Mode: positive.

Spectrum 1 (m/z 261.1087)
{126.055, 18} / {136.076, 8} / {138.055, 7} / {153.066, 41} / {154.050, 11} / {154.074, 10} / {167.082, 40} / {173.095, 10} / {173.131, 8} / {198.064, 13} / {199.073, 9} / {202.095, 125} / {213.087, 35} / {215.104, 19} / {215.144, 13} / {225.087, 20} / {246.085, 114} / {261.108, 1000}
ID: Ion C10H17N2O6+, likely [M+H]+ of C10H16N2O6; structure open. Class: Carboxylic acids and derivatives. Estimated probability 0.98. Observed at 0.6 min.
Chance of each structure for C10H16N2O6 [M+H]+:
  COC1=C(N)CC(O)(CO)C(O)C1=NCC(=O)O (in silico), p=0.12
  COC1=C(N)C(O)C(O)(CO)CC1=NCC(=O)O (in silico), p=0.07
  something else, p=0.81
Assigned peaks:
  261.108 precursor
  246.085 C9H14N2O6+•
  225.087 C10H13N2O4+
  215.104 C9H15N2O4+
  213.087 C9H13N2O4+
  199.073 C8H11N2O4+
  198.064 C8H10N2O4+•
  167.082 C8H11N2O2+
  154.050 C7H8NO3+
  153.066 C7H9N2O2+
  138.055 C7H8NO2+
  136.076 C8H10NO+
  126.055 C6H8NO2+

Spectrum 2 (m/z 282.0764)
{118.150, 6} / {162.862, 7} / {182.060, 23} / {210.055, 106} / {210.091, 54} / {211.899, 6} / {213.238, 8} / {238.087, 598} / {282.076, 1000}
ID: The ion is C16H12NO4+. Estimated probability 0.98. Observed at 2.2 min.
Assigned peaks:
  282.076 precursor
  238.087 C15H12NO2+
  210.055 C13H8NO2+

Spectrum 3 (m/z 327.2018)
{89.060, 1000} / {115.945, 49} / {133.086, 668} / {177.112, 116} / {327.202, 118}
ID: [M+H]+ of C14H30O8: heptaethylene glycol, OCCOCCOCCOCCOCCOCCOCCO. Class: Organooxygen compounds. Estimated probability 0.97. Observed at 2.8 min.
Chance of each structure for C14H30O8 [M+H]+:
  heptaethylene glycol, OCCOCCOCCOCCOCCOCCOCCO, p=0.97
  something else, p=0.03
Assigned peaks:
  327.202 precursor
  177.112 C8H17O4+ (*CCOCCOCCOCCO)
  133.086 C6H13O3+ (*CCOCCOCCO)
  89.060 C4H9O2+ (*CCOCCO)

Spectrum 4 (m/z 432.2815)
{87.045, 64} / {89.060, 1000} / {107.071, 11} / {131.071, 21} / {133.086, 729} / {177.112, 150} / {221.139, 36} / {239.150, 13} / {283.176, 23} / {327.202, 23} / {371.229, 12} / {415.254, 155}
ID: [M+NH4]+ of C18H38O10: Nonaethylene glycol, OCCOCCOCCOCCOCCOCCOCCOCCOCCO, or an isomer much like it. Estimated probability 0.94. Observed at 3.0 min.
Chance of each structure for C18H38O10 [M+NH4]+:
  Nonaethylene glycol, OCCOCCOCCOCCOCCOCCOCCOCCOCCO, p=0.44
  something else, p=0.56
Assigned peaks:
  415.254 C18H39O10+
  177.112 C8H17O4+
  133.086 C6H13O3+
  89.060 C4H9O2+
  87.045 C4H7O2+

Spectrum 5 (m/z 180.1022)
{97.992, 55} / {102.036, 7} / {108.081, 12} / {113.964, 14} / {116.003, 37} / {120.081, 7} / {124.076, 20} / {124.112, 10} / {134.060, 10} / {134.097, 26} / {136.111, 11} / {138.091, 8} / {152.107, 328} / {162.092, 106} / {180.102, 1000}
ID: Ion C10H14NO2+, likely [M+H]+ of C10H13NO2; structure open. Estimated probability 0.70. Observed at 3.1 min.
Assigned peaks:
  180.102 precursor
  162.092 C10H12NO+
  152.107 C9H14NO+
  134.097 C9H12N+
  124.076 C7H10NO+

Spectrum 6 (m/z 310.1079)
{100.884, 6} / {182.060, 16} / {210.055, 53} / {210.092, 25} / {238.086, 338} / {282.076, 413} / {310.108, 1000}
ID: Best ion formula, uncertain: C18H16NO4+. Estimated probability 0.58. Observed at 3.2 min.
Assigned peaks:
  310.108 precursor
  282.076 C16H12NO4+
  238.086 C15H12NO2+
  210.092 C14H12NO+
  210.055 C13H8NO2+

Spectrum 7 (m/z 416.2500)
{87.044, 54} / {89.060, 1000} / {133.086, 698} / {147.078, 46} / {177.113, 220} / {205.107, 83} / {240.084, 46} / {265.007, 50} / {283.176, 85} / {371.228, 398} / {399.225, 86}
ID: Ion C17H38NO10+, likely [M+NH4]+ of C17H34O10; structure open. Estimated probability 0.93. Observed at 3.3 min.
Chance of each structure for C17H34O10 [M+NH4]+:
  O=COCCOCCOCCOCCOCCOCCOCCOCCO (in silico), p=0.20
  something else, p=0.80
Assigned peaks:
  399.225 C17H35O10+
  371.228 C16H35O9+
  283.176 C12H27O7+
  205.107 C9H17O5+
  177.113 C8H17O4+
  133.086 C6H13O3+
  89.060 C4H9O2+
  87.044 C4H7O2+

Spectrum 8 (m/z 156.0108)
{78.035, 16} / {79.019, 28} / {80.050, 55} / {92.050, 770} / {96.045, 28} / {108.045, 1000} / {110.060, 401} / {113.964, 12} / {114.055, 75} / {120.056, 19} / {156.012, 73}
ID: [M+H-H2O]+ of C6H7NO3S: Sulfanilic acid, Nc1ccc(S(=O)(=O)O)cc1. Estimated probability 0.96. Observed at 3.4 min.
Chance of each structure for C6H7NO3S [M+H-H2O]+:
  Sulfanilic acid, Nc1ccc(S(=O)(=O)O)cc1, p=0.96
  something else, p=0.04
Assigned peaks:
  156.012 precursor
  108.045 C6H6NO+
  92.050 C6H6N+ (*c1ccc(N)cc1)
  80.050 C5H6N+

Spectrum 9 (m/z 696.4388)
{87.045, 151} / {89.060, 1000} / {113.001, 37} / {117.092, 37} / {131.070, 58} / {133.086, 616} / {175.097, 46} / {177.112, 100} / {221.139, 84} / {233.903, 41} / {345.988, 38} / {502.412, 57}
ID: [M+NH4]+ of C30H62O16: HO-PEG15-OH, OCCOCCOCCOCCOCCOCCOCCOCCOCCOCCOCCOCCOCCOCCOCCO, or an isomer much like it. Class: Organooxygen compounds. Estimated probability 0.91. Observed at 3.5 min.
Chance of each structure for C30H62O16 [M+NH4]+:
  HO-PEG15-OH, OCCOCCOCCOCCOCCOCCOCCOCCOCCOCCOCCOCCOCCOCCOCCO, p=0.44
  something else, p=0.56
Assigned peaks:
  502.412 C28H56NO6+
  221.139 C10H21O5+
  177.112 C8H17O4+
  175.097 C8H15O4+
  133.086 C6H13O3+
  131.070 C6H11O3+
  89.060 C4H9O2+
  87.045 C4H7O2+

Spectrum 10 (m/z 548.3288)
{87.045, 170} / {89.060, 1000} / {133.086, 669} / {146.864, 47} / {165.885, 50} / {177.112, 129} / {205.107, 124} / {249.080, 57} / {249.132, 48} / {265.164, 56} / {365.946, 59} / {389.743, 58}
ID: Ion C23H50NO13+, likely [M+NH4]+ of C23H46O13; structure open. Class: Carboxylic acids and derivatives. Estimated probability 0.96. Observed at 3.5 min.
Chance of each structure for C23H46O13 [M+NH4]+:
  O=C(O)CCOCCOCCOCCOCCOCCOCCOCCOCCOCCOCCO, p=0.20
  COC(=O)COCCOCCOCCOCCOCCOCCOCCOCCOCCOCCO, p=0.12
  O=COCCOCCOCCOCCOCCOCCOCCOCCOCCOCCOCCO (in silico), p=0.11
  something else, p=0.57
Assigned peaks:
  205.107 C9H17O5+
  177.112 C8H17O4+
  133.086 C6H13O3+
  89.060 C4H9O2+
  87.045 C4H7O2+

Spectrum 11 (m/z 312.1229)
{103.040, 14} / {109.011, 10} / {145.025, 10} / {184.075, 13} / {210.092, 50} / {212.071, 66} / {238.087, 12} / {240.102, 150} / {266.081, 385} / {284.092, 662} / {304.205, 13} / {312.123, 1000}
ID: Ion C18H18NO4+, likely [M+H]+ of C18H17NO4; structure open. Estimated probability 0.95. Observed at 4.9 min.
Assigned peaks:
  312.123 precursor
  284.092 C16H14NO4+
  266.081 C16H12NO3+
  240.102 C15H14NO2+
  212.071 C13H10NO2+
  210.092 C14H12NO+

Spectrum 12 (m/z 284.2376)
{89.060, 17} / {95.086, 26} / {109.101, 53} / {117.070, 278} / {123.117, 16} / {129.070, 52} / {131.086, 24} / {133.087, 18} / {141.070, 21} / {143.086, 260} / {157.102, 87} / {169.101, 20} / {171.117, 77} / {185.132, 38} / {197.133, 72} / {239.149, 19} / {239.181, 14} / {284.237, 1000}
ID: The ion is C20H30N+. Estimated probability 1.00. Observed at 5.4 min.
Assigned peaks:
  284.237 precursor
  239.181 C18H23+
  197.133 C15H17+
  185.132 C14H17+
  169.101 C13H13+
  157.102 C12H13+
  143.086 C11H11+
  141.070 C11H9+
  131.086 C10H11+
  129.070 C10H9+
  123.117 C9H15+
  117.070 C9H9+
  109.101 C8H13+
  95.086 C7H11+

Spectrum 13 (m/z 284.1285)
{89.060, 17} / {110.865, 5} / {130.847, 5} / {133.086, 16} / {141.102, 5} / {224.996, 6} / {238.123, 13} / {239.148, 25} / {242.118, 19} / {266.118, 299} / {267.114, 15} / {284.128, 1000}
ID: Ion C17H18NO3+, likely [M+H]+ of C17H17NO3; structure open. Estimated probability 0.96. Observed at 5.5 min.
Chance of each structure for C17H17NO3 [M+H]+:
  Coumarin 334, CC(=O)c1cc2cc3c4c(c2oc1=O)CCCN4CCC3, p=0.40
  O=C1CC2c3ccccc3CCN2C2=C1C(=O)C(O)CC2, p=0.11
  O=C1CCC23OC=CC2C2(O)CCCc4cccc(c42)N13, p=0.03
  COc1ccc2c(c1)CCN1C3=C(C(=O)CC3)C(=O)CC21, p=0.03
  something else, p=0.43
Assigned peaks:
  284.128 precursor
  266.118 C17H16NO2+
  242.118 C15H16NO2+
  238.123 C16H16NO+

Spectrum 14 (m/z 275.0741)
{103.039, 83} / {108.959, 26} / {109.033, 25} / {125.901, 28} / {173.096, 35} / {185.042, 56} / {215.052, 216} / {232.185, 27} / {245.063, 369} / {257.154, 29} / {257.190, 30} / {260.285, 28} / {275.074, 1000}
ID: Level 4: C15H15O3S+. Observed at 5.5 min.
Assigned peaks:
  275.074 precursor
  245.063 C14H13O2S+
  215.052 C13H11OS+
  185.042 C12H9S+
  173.096 C12H13O+
  109.033 C3H9O2S+
  103.039 C4H7O3+

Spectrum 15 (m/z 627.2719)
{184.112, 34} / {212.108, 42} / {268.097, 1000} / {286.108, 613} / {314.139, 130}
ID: The ion is C36H39N2O8+. Class: Coumarins and derivatives. Estimated probability 0.99. Observed at 5.6 min.
Chance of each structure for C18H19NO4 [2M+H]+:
  Coumarin 314, CCOC(=O)c1cc2cc3c4c(c2oc1=O)CCCN4CCC3, p=0.30
  something else, p=0.70
Assigned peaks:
  314.139 C18H20NO4+
  286.108 C16H16NO4+
  268.097 C16H14NO3+
  212.108 C14H14NO+

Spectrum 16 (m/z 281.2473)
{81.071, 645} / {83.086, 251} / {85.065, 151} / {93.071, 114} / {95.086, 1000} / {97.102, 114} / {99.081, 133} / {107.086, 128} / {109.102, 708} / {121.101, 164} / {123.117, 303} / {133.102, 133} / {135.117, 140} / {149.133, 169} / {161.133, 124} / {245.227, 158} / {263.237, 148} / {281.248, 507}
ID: The ion is C18H33O2+. Class: Fatty Acyls. Estimated probability 1.00. Observed at 5.7 min.
Assigned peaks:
  281.248 precursor
  245.227 C18H29+
  149.133 C11H17+
  135.117 C10H15+
  133.102 C10H13+
  123.117 C9H15+
  121.101 C9H13+
  109.102 C8H13+
  107.086 C8H11+
  99.081 C6H11O+
  97.102 C7H13+
  95.086 C7H11+
  93.071 C7H9+
  85.065 C5H9O+
  83.086 C6H11+
  81.071 C6H9+

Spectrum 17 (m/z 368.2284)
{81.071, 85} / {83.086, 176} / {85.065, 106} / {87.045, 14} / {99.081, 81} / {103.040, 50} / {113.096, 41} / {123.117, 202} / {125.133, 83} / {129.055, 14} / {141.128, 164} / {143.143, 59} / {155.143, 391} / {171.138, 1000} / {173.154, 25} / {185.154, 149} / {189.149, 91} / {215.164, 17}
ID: Ion C16H34NO8+, likely [M+NH4]+ of C16H30O8; structure open. Estimated probability 0.96. Observed at 5.9 min.
Assigned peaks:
  189.149 C10H21O3+
  185.154 C11H21O2+
  171.138 C10H19O2+
  155.143 C10H19O+
  143.143 C9H19O+
  141.128 C9H17O+
  125.133 C9H17+
  123.117 C9H15+
  113.096 C7H13O+
  103.040 C4H7O3+
  99.081 C6H11O+
  85.065 C5H9O+
  83.086 C6H11+
  81.071 C6H9+

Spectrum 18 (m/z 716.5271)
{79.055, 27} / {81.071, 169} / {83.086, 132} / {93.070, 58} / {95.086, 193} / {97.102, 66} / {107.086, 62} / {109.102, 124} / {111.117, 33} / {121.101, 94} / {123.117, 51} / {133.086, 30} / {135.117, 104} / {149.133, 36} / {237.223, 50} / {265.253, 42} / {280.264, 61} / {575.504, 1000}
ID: PE 34:2, C39H74NO8P, [M+H]+; phosphatidylethanolamine by its class-specific fragments. Observed at 5.9 min.
Assigned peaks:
  575.504 C37H67O4+
  280.264 C18H34NO+
  265.253 C18H33O+
  237.223 C16H29O+
  135.117 C10H15+
  123.117 C9H15+
  121.101 C9H13+
  109.102 C8H13+
  107.086 C8H11+
  97.102 C7H13+
  95.086 C7H11+
  93.070 C7H9+
  83.086 C6H11+
  81.071 C6H9+

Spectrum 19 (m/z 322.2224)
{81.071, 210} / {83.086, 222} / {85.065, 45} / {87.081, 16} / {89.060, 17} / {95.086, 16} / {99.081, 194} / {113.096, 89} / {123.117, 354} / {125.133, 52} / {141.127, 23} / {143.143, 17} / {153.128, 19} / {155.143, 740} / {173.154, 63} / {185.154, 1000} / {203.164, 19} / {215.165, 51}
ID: Ion C15H32NO6+, likely [M+NH4]+ of C15H28O6; structure open. Estimated probability 0.98. Observed at 6.2 min.
Chance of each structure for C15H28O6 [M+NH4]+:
  9-(acetyloxymethoxy)nonoxymethyl acetate, CC(=O)OCOCCCCCCCCCOCOC(C)=O, p=0.16
  something else, p=0.84
Assigned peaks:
  215.165 C12H23O3+
  185.154 C11H21O2+
  173.154 C10H21O2+
  155.143 C10H19O+
  125.133 C9H17+
  123.117 C9H15+
  113.096 C7H13O+
  99.081 C6H11O+
  85.065 C5H9O+
  83.086 C6H11+
  81.071 C6H9+

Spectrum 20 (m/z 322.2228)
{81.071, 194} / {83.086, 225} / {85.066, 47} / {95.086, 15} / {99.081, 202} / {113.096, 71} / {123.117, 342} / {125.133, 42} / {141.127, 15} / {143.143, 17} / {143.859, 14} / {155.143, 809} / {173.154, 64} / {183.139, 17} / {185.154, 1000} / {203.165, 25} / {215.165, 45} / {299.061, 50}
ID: Ion C15H32NO6+, likely [M+NH4]+ of C15H28O6; structure open. Estimated probability 0.98. Observed at 6.7 min.
Chance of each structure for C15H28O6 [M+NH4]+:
  9-(acetyloxymethoxy)nonoxymethyl acetate, CC(=O)OCOCCCCCCCCCOCOC(C)=O, p=0.16
  something else, p=0.84
Assigned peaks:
  215.165 C12H23O3+
  185.154 C11H21O2+
  173.154 C10H21O2+
  155.143 C10H19O+
  125.133 C9H17+
  123.117 C9H15+
  113.096 C7H13O+
  99.081 C6H11O+
  85.066 C5H9O+
  83.086 C6H11+
  81.071 C6H9+

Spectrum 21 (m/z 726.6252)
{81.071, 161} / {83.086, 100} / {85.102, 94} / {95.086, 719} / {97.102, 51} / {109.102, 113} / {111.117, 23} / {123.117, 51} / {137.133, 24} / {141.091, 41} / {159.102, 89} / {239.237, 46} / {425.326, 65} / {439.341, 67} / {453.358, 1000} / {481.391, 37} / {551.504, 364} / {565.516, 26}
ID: Best ion formula, uncertain: C43H84NO7+. Observed at 6.7 min.
Assigned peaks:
  551.504 C35H67O4+
  453.358 C27H49O5+
  439.341 C26H47O5+
  425.326 C25H45O5+
  239.237 C16H31O+
  159.102 C8H15O3+
  141.091 C8H13O2+
  123.117 C9H15+
  109.102 C8H13+
  97.102 C7H13+
  95.086 C7H11+
  85.102 C6H13+
  83.086 C6H11+
  81.071 C6H9+

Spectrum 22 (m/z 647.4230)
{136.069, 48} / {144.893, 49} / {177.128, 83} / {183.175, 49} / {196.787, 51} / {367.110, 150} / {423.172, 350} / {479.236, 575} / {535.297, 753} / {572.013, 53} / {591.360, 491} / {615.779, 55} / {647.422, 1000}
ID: Formula C30H62O14 ([M+H]+), rings plus double bonds: 0. No structure assigned. Observed at 7.0 min.
Assigned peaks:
  647.422 precursor
  591.360 C26H55O14+
  535.297 C22H47O14+
  479.236 C18H39O14+
  423.172 C14H31O14+
  367.110 C10H23O14+
  183.175 C12H23O+
  177.128 C12H17O+

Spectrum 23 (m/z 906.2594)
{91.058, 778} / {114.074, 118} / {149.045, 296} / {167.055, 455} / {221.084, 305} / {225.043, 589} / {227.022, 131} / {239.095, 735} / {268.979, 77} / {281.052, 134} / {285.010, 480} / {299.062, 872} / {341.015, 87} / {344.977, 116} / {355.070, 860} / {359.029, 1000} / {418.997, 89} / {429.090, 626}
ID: Not annotated. Observed at 7.1 min.

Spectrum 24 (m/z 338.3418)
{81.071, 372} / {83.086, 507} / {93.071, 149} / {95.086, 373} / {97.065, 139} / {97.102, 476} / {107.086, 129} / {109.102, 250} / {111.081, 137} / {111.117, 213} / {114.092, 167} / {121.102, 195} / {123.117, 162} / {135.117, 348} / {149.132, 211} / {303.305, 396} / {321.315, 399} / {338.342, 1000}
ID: Ion C22H44NO+, likely [M+H]+ of C22H43NO; structure open. Class: Fatty Acyls. Estimated probability 0.95. Observed at 7.7 min.
Assigned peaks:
  338.342 precursor
  321.315 C22H41O+
  303.305 C22H39+
  149.132 C11H17+
  135.117 C10H15+
  123.117 C9H15+
  121.102 C9H13+
  114.092 C6H12NO+
  111.117 C8H15+
  111.081 C7H11O+
  109.102 C8H13+
  107.086 C8H11+
  97.102 C7H13+
  97.065 C6H9O+
  95.086 C7H11+
  93.071 C7H9+
  83.086 C6H11+
  81.071 C6H9+

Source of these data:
Acquired on: Q Exactive
Preparation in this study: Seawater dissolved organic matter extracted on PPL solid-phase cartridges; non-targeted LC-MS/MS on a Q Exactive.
This injection: run type: pooled QC
Study: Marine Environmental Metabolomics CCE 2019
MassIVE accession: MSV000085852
